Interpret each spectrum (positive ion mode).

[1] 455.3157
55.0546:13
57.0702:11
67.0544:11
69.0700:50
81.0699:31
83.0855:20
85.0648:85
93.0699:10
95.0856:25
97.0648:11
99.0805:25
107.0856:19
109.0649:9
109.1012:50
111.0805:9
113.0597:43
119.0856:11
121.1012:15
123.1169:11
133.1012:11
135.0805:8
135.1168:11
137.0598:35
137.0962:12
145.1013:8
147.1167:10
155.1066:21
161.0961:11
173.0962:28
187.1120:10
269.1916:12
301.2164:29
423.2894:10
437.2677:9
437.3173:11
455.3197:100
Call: No confident match or formula. Retention 7.4 min.

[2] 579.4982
55.0546:37 C4H7+
57.0702:41 C4H9+
67.0544:35 C5H7+
69.0700:93 C5H9+
71.0856:36 C5H11+
81.0699:76 C6H9+
83.0855:100 C6H11+
85.1012:17 C6H13+
93.0699:20 C7H9+
95.0856:78 C7H11+
97.1012:93 C7H13+
107.0856:24 C8H11+
109.1012:56 C8H13+
111.1168:41 C8H15+
119.0855:21 C9H11+
121.1012:29
123.1168:28 C9H15+
125.1325:15 C9H17+
133.1013:33
135.1170:19
137.1325:15 C10H17+
141.1274:15 C9H17O+
147.1168:28
149.1326:18 C11H17+
151.1116:16 C10H15O+
155.1430:22 C10H19O+
161.1325:26 C12H17+
163.1481:16 C12H19+
165.1274:19 C11H17O+
175.1482:17 C13H19+
179.1432:15 C12H19O+
245.2265:43 C18H29+
263.2370:45 C18H31O+
281.2475:28 C18H33O2+
299.2580:60 C18H35O3+
579.4996:94 precursor
Call: Composition C36H67O5+; not identified further. This ion alone may not settle the call. Retention 7.4 min.

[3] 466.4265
57.0702:5 C4H9+
62.0603:16 C2H8NO+
67.0544:4 C5H7+
69.0700:4 C5H9+
71.0857:2
81.0700:7 C6H9+
83.0855:4 C6H11+
84.0808:4 C5H10N+
85.0649:7 C5H9O+
95.0855:4 C7H11+
102.0914:18 C5H12NO+
109.1013:5 C8H13+
123.1168:5 C9H15+
138.0915:2
309.2788:37 C20H37O2+
310.2823:5
326.3055:11 C20H40NO2+
366.3364:66 C23H44NO2+
367.3398:9
448.2850:4
466.4256:100 precursor
Call: Ion C29H56NO3+, likely [M+H]+ of C29H55NO3; structure open. Retention 7.4 min.
Ranked candidates for C29H55NO3 [M+H]+: CCCCCCCCC=CCCCCCCCC(=O)OCCN1C(C)(C)CC(O)CC1(C)C (in silico) 18% | something else 82%

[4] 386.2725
81.0699:5 C6H9+
95.0855:4 C7H11+
107.0855:5 C8H11+
121.1012:4
123.1168:4
149.1325:7 C11H17+
163.1481:4 C12H19+
306.2790:100 C20H36NO+ (CH4O2S lost)
307.2823:14
Call: Tentative composition C21H40NO3S+. Retention 7.4 min.

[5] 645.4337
67.0544:1
81.0699:2 C6H9+
95.0855:2
109.1013:1
138.0914:2
195.0994:2
315.1930:5 C18H28NaO3+
317.2085:4 C18H30NaO3+
333.2036:41 C18H30NaO4+
334.2069:5
335.2191:30 C18H32NaO4+
336.2224:3
349.1992:1
351.2178:2 C20H31O5+
353.2299:1
367.2113:1
627.4192:4
645.4327:100 precursor
Call: Ion C36H62NaO8+, likely [M+Na]+ of C36H62O8; structure open. Retention 7.4 min.

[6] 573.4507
55.0546:26 C4H7+
67.0544:64 C5H7+
69.0700:55 C5H9+
71.0856:30
79.0543:31
81.0699:100 C6H9+
83.0855:34 C6H11+
93.0699:67 C7H9+
95.0855:97 C7H11+
97.1012:41 C7H13+
105.0700:33 C8H9+
107.0856:54 C8H11+
109.1012:50 C8H13+
119.0856:46 C9H11+
121.1012:80
123.1169:26 C9H15+
131.0855:30
133.1012:36
135.1169:43
139.1119:47 C9H15O+
145.1013:25 C11H13+
147.1169:38
149.1324:33 C11H17+
161.1325:37 C12H17+
173.1322:25 C13H17+
200.1647:32
201.1670:34
243.2109:26
261.2213:46 C18H29O+
277.2162:59 C18H29O2+
303.2319:36 C20H31O2+
371.3309:30
387.3258:31
537.4310:25 C36H57O3+ (2 H2O lost)
555.4427:71
573.4438:84
Call: Level 3: related to the [M+H]+ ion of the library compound, CC(=O)OC(C)(C)C1CCC(C)(C2CCC3(C)C2CCC2C4(C)CCC(O)C(C)(C)C4CCC23C)O1, with +C4H6O (+70.0419 Da). Formula C36H60O5, [M+H]+. The link is tentative. Retention 7.6 min.

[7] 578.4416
60.0447:31 C2H6NO+
67.0544:4 C5H7+
69.0700:5 C5H9+
74.0601:26 C3H8NO+
81.0700:12 C6H9+
83.0855:5 C6H11+
95.0856:7 C7H11+
100.0758:8 C5H10NO+
102.0914:32 C5H12NO+
105.0336:10 C7H5O+
119.0856:7 C9H11+
123.1169:15 C9H15+
133.1012:5
143.0856:11 C11H11+
147.1169:4
157.1013:25 C12H13+
161.0962:18 C11H13O+
170.1540:5 C10H20NO+
175.1118:21 C12H15O+
184.1697:13 C11H22NO+
185.0963:5 C13H13O+
203.1068:20 C13H15O2+
221.1173:18 C13H17O3+
236.0708:4
249.1486:7 C15H21O3+
254.0813:11
282.2793:10 C18H36NO+
300.2897:17 C18H38NO2+
307.2630:8 C20H35O2+
322.2013:22 C18H28NO4+
340.3211:4 C21H42NO2+
358.3315:15 C21H44NO3+
364.3210:39 C23H42NO2+
365.3240:5
560.4312:5 C34H58NO5+ (H2O lost)
578.4424:100 precursor
Call: Tentative composition C34H60NO6+. Retention 7.7 min.

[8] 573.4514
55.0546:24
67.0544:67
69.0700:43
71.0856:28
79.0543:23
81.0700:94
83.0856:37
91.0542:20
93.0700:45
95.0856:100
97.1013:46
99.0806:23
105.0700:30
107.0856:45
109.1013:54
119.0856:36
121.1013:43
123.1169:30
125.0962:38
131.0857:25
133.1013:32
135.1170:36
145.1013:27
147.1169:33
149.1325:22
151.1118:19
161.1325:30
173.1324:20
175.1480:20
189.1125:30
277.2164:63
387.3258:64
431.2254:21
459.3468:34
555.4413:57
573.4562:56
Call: No confident match or formula. Retention 7.8 min.

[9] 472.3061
55.0546:20 C4H7+
57.0702:19 C4H9+
67.0544:13 C5H7+
69.0700:100 C5H9+
81.0699:28 C6H9+
83.0491:26 C5H7O+
83.0855:34 C6H11+
93.0699:23 C7H9+
95.0855:31 C7H11+
97.1013:9 C7H13+
100.0394:29 C4H6NO2+
105.0698:10 C8H9+
107.0855:23 C8H11+
109.1012:21 C8H13+
119.0857:11 C9H11+
121.1012:17
123.1168:12 C9H15+
125.1324:10 C9H17+
128.0706:37 C6H10NO2+
133.1012:14
135.1169:12
138.0549:9 C7H8NO2+
147.1169:12
148.0757:13 C9H10NO+
149.1326:10 C11H17+
161.1324:11 C12H17+
174.0764:12 C7H12NO4+
294.1487:11
312.1596:12 C19H22NO3+
346.2013:34 C20H28NO4+
409.2717:13
418.2736:15 C28H36NO2+ (3 H2O lost)
436.2821:16
440.3166:9
444.3488:9
454.2926:46
Call: Composition C28H42NO5+; not identified further. Retention 7.9 min.

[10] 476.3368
57.0702:10 C4H9+
67.0544:7 C5H7+
69.0700:40 C5H9+
72.0445:7
81.0699:18 C6H9+
83.0856:15 C6H11+
93.0698:12 C7H9+
95.0856:22 C7H11+
97.1013:7 C7H13+
107.0492:17 C7H7O+
107.0855:13 C8H11+
109.1012:13 C8H13+
119.0855:9 C9H11+
121.1014:14
123.1170:9 C9H15+
125.1325:11 C9H17+
131.0856:7 C10H11+
133.1011:7
135.1169:9
145.1012:7 C11H13+
147.1168:12
148.0870:8
149.1325:32 C11H17+
157.1012:7 C12H13+
173.1325:11 C13H17+
191.1065:15 C12H15O2+
219.2110:7 C16H27+
227.1796:9 C17H23+
245.1533:8 C16H21O2+
255.1743:24 C18H23O+
304.2639:11 C20H34NO+
307.1696:8
315.2316:100 C21H31O2+
316.2355:15
325.1799:9
333.2418:11 C21H33O3+
Call: Tentative composition C28H46NO5+. Retention 7.9 min.

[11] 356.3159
55.0546:7 C4H7+
57.0702:7 C4H9+
67.0544:4
69.0700:7 C5H9+
71.0856:6 C5H11+
72.0808:100 C4H10N+
81.0699:8 C6H9+
83.0855:7 C6H11+
85.1011:4
90.0550:5 C3H8NO2+
95.0855:9 C7H11+
97.1012:5 C7H13+
109.1012:6 C8H13+
118.0862:88 C5H12NO2+
121.1012:6
123.1168:3
135.1169:5
214.1073:3
247.2420:4 C18H31+
265.2526:5 C18H33O+ (C3H9NO2 lost)
315.2314:25
316.2348:3
339.2889:4 C21H39O3+ (NH3 lost)
Call: Ion C21H42NO3+, likely [M+H]+ of C21H41NO3; structure open. Likely class: Carboxylic acids and derivatives. Retention 8.1 min.

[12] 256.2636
57.0702:5 C4H9+
67.0543:2 C5H7+
69.0700:4 C5H9+
71.0855:3 C5H11+
74.0601:2 C3H8NO+
81.0699:4 C6H9+
83.0855:5 C6H11+
85.1012:1 C6H13+
88.0757:6 C4H10NO+
93.0697:2 C7H9+
95.0855:5 C7H11+
97.1013:2 C7H13+
102.0914:4 C5H12NO+
107.0855:2 C8H11+
109.1012:3 C8H13+
111.0804:2 C7H11O+
116.1073:1 C6H14NO+
123.1166:1 C9H15+
131.0857:1
133.1010:2
145.1010:2
147.1166:2
149.1325:2
159.1168:2
167.1431:5
169.0643:1
173.1325:2
197.0595:2
198.0673:2
201.0912:3
211.0752:3
225.0548:2
229.0858:5
239.0694:3
239.1814:3
256.2635:100 precursor
Call: Composition C16H34NO+; not identified further. Retention 8.1 min.
Ranked candidates for C16H33NO [M+H]+: Palmitamide, CCCCCCCCCCCCCCCC(N)=O 26% | something else 74%

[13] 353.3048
55.0546:15 C4H7+
57.0702:17 C4H9+
67.0544:51 C5H7+
69.0700:44 C5H9+
71.0856:12 C5H11+
79.0542:11 C6H7+
81.0699:83 C6H9+
83.0856:41 C6H11+
90.0550:19
93.0699:19 C7H9+
95.0856:100 C7H11+
97.1012:28 C7H13+
107.0856:23 C8H11+
109.1013:58 C8H13+
111.1169:9 C8H15+
119.0856:11 C9H11+
121.1012:25
123.1169:30 C9H15+
133.1012:11
135.0805:14 C9H11O+
135.1170:21
137.1326:12 C10H17+
145.1011:9 C11H13+
147.1170:12
149.1327:16 C11H17+
153.1275:10 C10H17O+
159.1170:12 C12H15+
161.1325:10 C12H17+
163.1480:11 C12H19+
173.1326:14 C13H17+
187.1482:11 C14H19+
261.2214:24
308.2951:22
317.2841:9 C22H37O+ (2 H2O lost)
335.2947:62 C22H39O2+ (H2O lost)
336.2963:10
Call: Composition C22H41O3+; not identified further. Retention 8.2 min.

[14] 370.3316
57.0702:4
69.0700:4
71.0856:4
81.0699:4
86.0964:100 C5H12N+
87.0996:3
95.0855:4 C7H11+
132.1019:71 C6H14NO2+
309.2980:10
352.2719:4
Call: Ion C22H44NO3+, likely [M+H]+ of C22H43NO3; structure open. Likely class: Carboxylic acids and derivatives. Retention 8.3 min.
Ranked candidates for C22H43NO3 [M+H]+: Leu-C16:0, CCCCCCCCCCCCCCCC(=O)NC(CC(C)C)C(=O)O 30% | N-Palmitoyl isoleucine, CCCCCCCCCCCCCCCC(=O)NC(C(=O)O)C(C)CC 9% | something else 61%

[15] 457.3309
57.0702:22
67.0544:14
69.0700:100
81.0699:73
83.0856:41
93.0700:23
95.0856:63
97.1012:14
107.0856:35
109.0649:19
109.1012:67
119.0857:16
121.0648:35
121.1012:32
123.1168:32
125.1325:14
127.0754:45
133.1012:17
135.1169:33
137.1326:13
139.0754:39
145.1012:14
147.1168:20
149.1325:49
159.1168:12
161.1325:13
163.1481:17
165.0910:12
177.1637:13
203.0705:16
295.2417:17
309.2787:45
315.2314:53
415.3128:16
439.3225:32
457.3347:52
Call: Unknown. Retention 8.4 min.

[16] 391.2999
55.0545:5 C4H7+
57.0702:16 C4H9+
69.0699:100 C5H9+
71.0856:3
81.0699:8 C6H9+
83.0855:24 C6H11+
95.0855:6 C7H11+
109.1012:7 C8H13+
123.1168:3
125.1325:6 C9H17+
149.0233:6
171.0803:3
173.0961:11 C12H13O+
199.1117:4
211.1116:3
213.1272:5 C15H17O+
225.1273:8 C16H17O+
237.1275:3
239.1429:3
251.1429:6 C18H19O+
265.1587:12 C19H21O+
266.1663:26 C19H22O+•
267.1733:12
391.2991:78 precursor
Call: Tentative composition C28H39O+. This ion alone may not settle the call. Retention 8.5 min.

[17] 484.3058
57.0702:8 C4H9+
67.0544:3 C5H7+
69.0700:36 C5H9+
71.0856:3 C5H11+
81.0699:8 C6H9+
83.0855:14 C6H11+
93.0699:5 C7H9+
95.0855:7 C7H11+
97.0649:5 C6H9O+
97.1012:5 C7H13+
107.0855:9 C8H11+
109.0648:5 C7H9O+
109.1012:7 C8H13+
121.1012:7
125.1326:6 C9H17+
131.0856:3 C10H11+
133.1011:4
135.1168:21
149.1326:4 C11H17+
158.0600:10 C10H8NO+
174.0550:5 C10H8NO2+
200.0707:5 C12H10NO2+
205.1951:5 C15H25+
233.1903:5 C16H25O+
310.1438:8 C19H20NO3+
392.2585:13 C26H34NO2+ (C3H8O3 lost)
406.2738:17 C27H36NO2+ (C2H6O3 lost)
416.2581:4 C28H34NO2+ (CH8O3 lost)
434.2688:35 C28H36NO3+ (CH6O2 lost)
435.2722:6
443.3594:7
452.2791:20 C28H38NO4+ (CH4O lost)
453.2835:4
466.2947:45 C29H40NO4+ (H2O lost)
467.2983:8
484.3055:100 precursor
Call: Composition C29H42NO5+; not identified further. Retention 8.5 min.

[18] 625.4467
67.0544:24 C5H7+
69.0700:21 C5H9+
79.0542:13 C6H7+
81.0699:67 C6H9+
83.0855:15 C6H11+
93.0699:25 C7H9+
95.0492:16 C6H7O+
95.0856:59 C7H11+
97.1013:11 C7H13+
105.0700:14 C8H9+
107.0856:37 C8H11+
109.1012:49 C8H13+
119.0856:23 C9H11+
121.1012:33
123.0441:53 C7H7O2+
123.1168:13 C9H15+
133.1013:24
135.1169:29
147.1169:23
149.1325:15 C11H17+
151.1118:26 C10H15O+
161.1325:16 C12H17+
189.1639:29 C14H21+
191.1795:41 C14H23+
203.1065:13 C13H15O2+
203.1795:25 C15H23+
277.2166:100 C18H29O2+
278.2202:11
295.2054:11 C21H27O+
313.2161:19 C21H29O2+
315.1930:13
331.2260:20 C21H31O3+
333.2034:25
349.2370:18 C21H33O4+
485.3991:29 C32H53O3+
607.4381:20
Call: Tentative composition C39H61O6+. Retention 8.7 min.

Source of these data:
Species: Alternaria
Mass spectrometer: Q Exactive
This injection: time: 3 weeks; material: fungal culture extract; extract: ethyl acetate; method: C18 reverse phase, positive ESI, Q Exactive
Data set: Chemical and Genetic Fungal Diversity
Tags: LCMS, ALTERNARIA
MassIVE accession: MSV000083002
